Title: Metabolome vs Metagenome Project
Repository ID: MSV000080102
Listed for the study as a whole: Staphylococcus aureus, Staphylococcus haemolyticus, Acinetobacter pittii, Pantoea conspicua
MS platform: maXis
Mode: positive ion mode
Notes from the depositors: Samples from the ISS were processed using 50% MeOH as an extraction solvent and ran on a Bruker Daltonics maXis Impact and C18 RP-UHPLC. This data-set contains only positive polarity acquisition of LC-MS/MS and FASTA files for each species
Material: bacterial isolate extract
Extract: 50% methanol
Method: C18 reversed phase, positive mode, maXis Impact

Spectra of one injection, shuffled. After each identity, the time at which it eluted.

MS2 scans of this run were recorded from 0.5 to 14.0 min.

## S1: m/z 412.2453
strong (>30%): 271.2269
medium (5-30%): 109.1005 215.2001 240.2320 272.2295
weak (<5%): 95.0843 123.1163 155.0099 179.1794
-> Lipid: LPE 13:0 (C18H38NO7P, [M+H]+). Retention time: 5.4 min.
Peak formulas, by exact mass: 271.2269 = C16H31O3+; 240.2320 = C15H30NO+; 215.2001 = C13H27O2+; 155.0099 = C3H8O5P+; 123.1163 = C9H15+; 109.1005 = C8H13+

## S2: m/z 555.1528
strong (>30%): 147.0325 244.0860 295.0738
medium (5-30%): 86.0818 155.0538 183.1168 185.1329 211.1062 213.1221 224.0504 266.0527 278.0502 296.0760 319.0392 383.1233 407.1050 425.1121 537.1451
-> Level 4: C27H19FN8O5 | [M+H]+. Retention time: 3.2 min.
Peak formulas, by exact mass: 537.1451 = C27H18FN8O4+ loss of H2O; 266.0527 = C9H8N5O5+; 244.0860 = C16H10N3+

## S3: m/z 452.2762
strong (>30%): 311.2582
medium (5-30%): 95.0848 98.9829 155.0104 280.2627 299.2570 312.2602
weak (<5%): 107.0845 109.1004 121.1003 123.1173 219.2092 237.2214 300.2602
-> lysophosphatidylethanolamine; LPE 16:1; C21H42NO7P; [M+H]+. Retention time: 6.0 min.
Peak formulas, by exact mass: 311.2582 = C19H35O3+; 299.2570 = C18H35O3+; 280.2627 = C18H34NO+; 155.0104 = C3H8O5P+; 121.1003 = C9H13+; 95.0848 = C7H11+

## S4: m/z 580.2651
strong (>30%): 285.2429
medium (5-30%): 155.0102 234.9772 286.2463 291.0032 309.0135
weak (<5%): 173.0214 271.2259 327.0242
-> Ion formula C22H48NO12P2+; adduct and structure open. Likely class: Glycerophospholipids. Retention time: 5.5 min.
Peak formulas, by exact mass: 285.2429 = C17H33O3+; 271.2259 = C16H31O3+; 155.0102 = C3H8O5P+

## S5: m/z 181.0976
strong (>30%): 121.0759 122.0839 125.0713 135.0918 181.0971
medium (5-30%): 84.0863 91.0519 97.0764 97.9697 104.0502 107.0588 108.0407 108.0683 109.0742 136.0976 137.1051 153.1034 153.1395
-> Ion formula C9H13N2O2+; adduct and structure open. Retention time: 2.3 min.
Peak formulas, by exact mass: 181.0971 = C9H13N2O2+ (precursor); 135.0918 = C8H11N2+ loss of CH2O2; 125.0713 = C6H9N2O+ loss of C3H4O; 122.0839 = C7H10N2+•; 121.0759 = C7H9N2+ loss of C2H4O2; 108.0683 = C6H8N2+•; 104.0502 = C7H6N+ loss of C2H7NO2; 97.0764 = C5H9N2+ loss of C4H4O2

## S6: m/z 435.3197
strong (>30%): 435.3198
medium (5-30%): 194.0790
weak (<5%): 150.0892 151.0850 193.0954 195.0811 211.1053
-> C23H44N2NaO4+; most likely C23H44N2O4 as [M+Na]+. No structure assigned. Retention time: 6.6 min.
Candidates for C23H44N2O4 [M+Na]+, with the chance of each: 0.13 CCCCCCCCCCCCCCC(=O)NC(CCCCNC(C)=O)C(=O)O (in silico); 0.03 CCCCCCCCCCCCCCC(=O)NCCCCC(NC(C)=O)C(=O)O (in silico); 0.03 N-Stearoyl glutamine, CCCCCCCCCCCCCCCCCC(=O)NC(CCC(N)=O)C(=O)O; 0.81 other
Peak formulas, by exact mass: 435.3198 = C23H44N2NaO4+ (precursor); 211.1053 = C8H16N2NaO3+; 194.0790 = C8H13NNaO3+; 193.0954 = C8H14N2NaO2+; 150.0892 = C7H13NNaO+

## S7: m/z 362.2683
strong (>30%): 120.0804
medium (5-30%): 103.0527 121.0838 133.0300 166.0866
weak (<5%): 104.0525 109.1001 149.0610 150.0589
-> C22H36NO3+; most likely C22H35NO3 as [M+H]+. No structure assigned. Retention time: 7.3 min.
Candidates for C22H35NO3 [M+H]+, with the chance of each: 0.07 3-phenyl-2-(tridecanoylamino)propanoic acid, CCCCCCCCCCCCC(=O)NC(Cc1ccccc1)C(=O)O (in silico); 0.93 other
Peak formulas, by exact mass: 166.0866 = C9H12NO2+; 120.0804 = C8H10N+

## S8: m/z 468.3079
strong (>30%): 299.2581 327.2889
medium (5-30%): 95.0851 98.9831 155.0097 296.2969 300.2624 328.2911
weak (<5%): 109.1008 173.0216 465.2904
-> Lipid: LPE 17:0 (C22H46NO7P, [M+H]+). Retention time: 6.7 min.
Peak formulas, by exact mass: 327.2889 = C20H39O3+; 299.2581 = C18H35O3+; 173.0216 = C3H10O6P+; 155.0097 = C3H8O5P+; 98.9831 = H4O4P+; 95.0851 = C7H11+

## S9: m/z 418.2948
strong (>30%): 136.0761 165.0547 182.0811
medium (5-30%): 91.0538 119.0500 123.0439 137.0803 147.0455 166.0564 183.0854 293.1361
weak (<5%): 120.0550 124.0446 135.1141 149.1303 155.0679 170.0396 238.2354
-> C25H40NO4+; most likely C25H39NO4 as [M+H]+. No structure assigned. Likely class: Carboxylic acids and derivatives. Retention time: 7.1 min.
Peak formulas, by exact mass: 182.0811 = C9H12NO3+; 165.0547 = C9H9O3+; 136.0761 = C8H10NO+; 123.0439 = C7H7O2+; 91.0538 = C7H7+

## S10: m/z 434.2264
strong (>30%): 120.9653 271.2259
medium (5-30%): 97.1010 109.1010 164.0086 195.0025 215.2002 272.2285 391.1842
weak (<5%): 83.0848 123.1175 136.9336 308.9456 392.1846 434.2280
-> [M+Na]+ of LPE 13:0, C18H38NO7P. Retention time: 5.4 min.
Peak formulas, by exact mass: 434.2280 = C18H38NNaO7P+ (precursor); 391.1842 = C16H33NaO7P+ loss of C2H5N; 271.2259 = C16H31O3+; 215.2002 = C13H27O2+; 195.0025 = C3H9NaO6P+; 164.0086 = C2H8NNaO4P+; 123.1175 = C9H15+; 109.1010 = C8H13+; 97.1010 = C7H13+

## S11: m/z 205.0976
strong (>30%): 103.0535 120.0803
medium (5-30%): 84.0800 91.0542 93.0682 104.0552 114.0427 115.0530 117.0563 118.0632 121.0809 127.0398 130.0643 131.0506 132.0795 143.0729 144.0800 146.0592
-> C11H13N2O2+; most likely C11H12N2O2 as [M+H]+. No structure assigned. Retention time: 1.4 min.
Candidates for C11H12N2O2 [M+H]+, with the chance of each: 0.32 O=C1CNC(=O)C(Cc2ccccc2)N1; 0.04 3-[(1S)-1-amino-2-phenylethyl]-4H-1,2-oxazol-5-one, NC(Cc1ccccc1)C1=NOC(=O)C1; 0.64 other
Peak formulas, by exact mass: 146.0592 = C9H8NO+ loss of C2H5NO; 144.0800 = C10H10N+ loss of CH3NO2; 143.0729 = C10H9N+•; 130.0643 = C9H8N+ loss of C2H5NO2; 120.0803 = C8H10N+ loss of C3H3NO2; 117.0563 = C8H7N+•; 115.0530 = C9H7+ loss of C2H6N2O2; 103.0535 = C8H7+; 91.0542 = C7H7+; 84.0800 = C5H10N+

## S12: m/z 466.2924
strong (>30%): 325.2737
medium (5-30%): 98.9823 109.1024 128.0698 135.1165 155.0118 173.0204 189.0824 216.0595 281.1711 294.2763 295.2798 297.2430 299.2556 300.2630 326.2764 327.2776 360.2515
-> Level 3: LPE 17:1 | C22H44NO7P | [M+H]+. Retention time: 6.3 min.
Peak formulas, by exact mass: 360.2515 = C22H34NO3+; 325.2737 = C20H37O3+; 299.2556 = C18H35O3+; 297.2430 = C18H33O3+; 173.0204 = C3H10O6P+; 135.1165 = C10H15+; 128.0698 = C6H10NO2+

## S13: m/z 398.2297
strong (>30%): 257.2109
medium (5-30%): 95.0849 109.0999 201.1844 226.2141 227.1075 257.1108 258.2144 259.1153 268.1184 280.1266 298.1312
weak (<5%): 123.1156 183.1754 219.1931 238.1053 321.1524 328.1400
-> lysophosphatidylethanolamine; LPE 12:0; C17H36NO7P; [M+H]+. Branching and the place of the chain on the backbone are not determined. Retention time: 5.2 min.
Peak formulas, by exact mass: 298.1312 = C15H23O4P+•; 257.2109 = C15H29O3+; 201.1844 = C12H25O2+; 123.1156 = C9H15+; 95.0849 = C7H11+

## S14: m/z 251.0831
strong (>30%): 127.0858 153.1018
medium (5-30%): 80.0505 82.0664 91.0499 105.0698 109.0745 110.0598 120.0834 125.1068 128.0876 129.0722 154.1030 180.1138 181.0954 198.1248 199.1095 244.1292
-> C10H16N2NaO2S+; most likely C10H16N2O2S as [M+Na]+. No structure assigned. Another ion of the same compound would help confirm this. Retention time: 1.9 min.
Peak formulas, by exact mass: 181.0954 = C7H14N2NaO2+ loss of C3H2S; 153.1018 = C8H13N2O+ loss of C2H3NaOS; 129.0722 = C7H13S+; 127.0858 = C6H11N2O+; 125.1068 = C7H13N2+; 120.0834 = C5H14NS+; 110.0598 = C6H8NO+; 105.0698 = C8H9+; 91.0499 = C2H7N2O2+

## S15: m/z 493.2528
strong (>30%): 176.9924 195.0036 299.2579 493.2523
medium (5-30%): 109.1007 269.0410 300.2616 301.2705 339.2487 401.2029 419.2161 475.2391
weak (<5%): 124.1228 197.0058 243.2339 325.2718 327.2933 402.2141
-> [M+Na]+ of LPG 15:0, C21H43O9P. Retention time: 6.7 min.
Peak formulas, by exact mass: 493.2523 = C21H43NaO9P+ (precursor); 339.2487 = C18H36NaO4+; 299.2579 = C18H35O3+; 195.0036 = C3H9NaO6P+; 176.9924 = C3H7NaO5P+; 109.1007 = C8H13+

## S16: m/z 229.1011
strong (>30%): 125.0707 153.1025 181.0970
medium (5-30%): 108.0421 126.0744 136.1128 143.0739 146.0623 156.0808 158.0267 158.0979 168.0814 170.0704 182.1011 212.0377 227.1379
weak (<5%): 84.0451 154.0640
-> C10H17N2O2S+; most likely C10H16N2O2S as [M+H]+. No structure assigned. Retention time: 1.9 min.
Candidates for C10H16N2O2S [M+H]+, with the chance of each: 0.52 cyclo(methionylpropyl), CSCCC1NC(=O)C2CCCN2C1=O; 0.48 other
Peak formulas, by exact mass: 181.0970 = C9H13N2O2+ loss of CH4S; 158.0267 = C6H8NO2S+ loss of C4H9N; 153.1025 = C8H13N2O+ loss of C2H4OS; 146.0623 = C6H12NOS+ loss of C4H5NO; 136.1128 = C9H14N+ loss of CH3NO2S; 125.0707 = C6H9N2O+; 84.0451 = C4H6NO+

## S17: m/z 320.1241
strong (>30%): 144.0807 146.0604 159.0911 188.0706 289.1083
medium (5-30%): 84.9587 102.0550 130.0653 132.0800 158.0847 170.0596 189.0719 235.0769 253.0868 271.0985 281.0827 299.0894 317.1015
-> C15H18N3O5+; most likely C15H17N3O5 as [M+H]+. No structure assigned. Retention time: 1.6 min.
Candidates for C15H17N3O5 [M+H]+, with the chance of each: 0.21 aspartyltryptophan, NC(CC(=O)O)C(=O)NC(Cc1c[nH]c2ccccc12)C(=O)O; 0.79 other
Peak formulas, by exact mass: 188.0706 = C11H10NO2+; 170.0596 = C11H8NO+; 159.0911 = C10H11N2+; 146.0604 = C9H8NO+; 144.0807 = C10H10N+; 132.0800 = C9H10N+; 130.0653 = C9H8N+; 102.0550 = C4H8NO2+

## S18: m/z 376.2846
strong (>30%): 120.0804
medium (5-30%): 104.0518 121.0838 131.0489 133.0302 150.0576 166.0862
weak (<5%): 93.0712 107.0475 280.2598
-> C23H38NO3+; most likely C23H37NO3 as [M+H]+. No structure assigned. Retention time: 7.7 min.
Candidates for C23H37NO3 [M+H]+, with the chance of each: 0.34 N-Tetradecanoylphenylalanine, CCCCCCCCCCCCCC(=O)NC(Cc1ccccc1)C(=O)O; 0.66 other
Peak formulas, by exact mass: 166.0862 = C9H12NO2+; 131.0489 = C9H7O+; 120.0804 = C8H10N+

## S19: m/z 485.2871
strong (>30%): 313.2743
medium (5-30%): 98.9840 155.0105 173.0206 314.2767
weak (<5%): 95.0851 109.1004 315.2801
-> LPG 16:0, C22H45O9P, [M+H]+ (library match). Retention time: 6.5 min.
Peak formulas, by exact mass: 313.2743 = C19H37O3+; 173.0206 = C3H10O6P+; 155.0105 = C3H8O5P+; 109.1004 = C8H13+
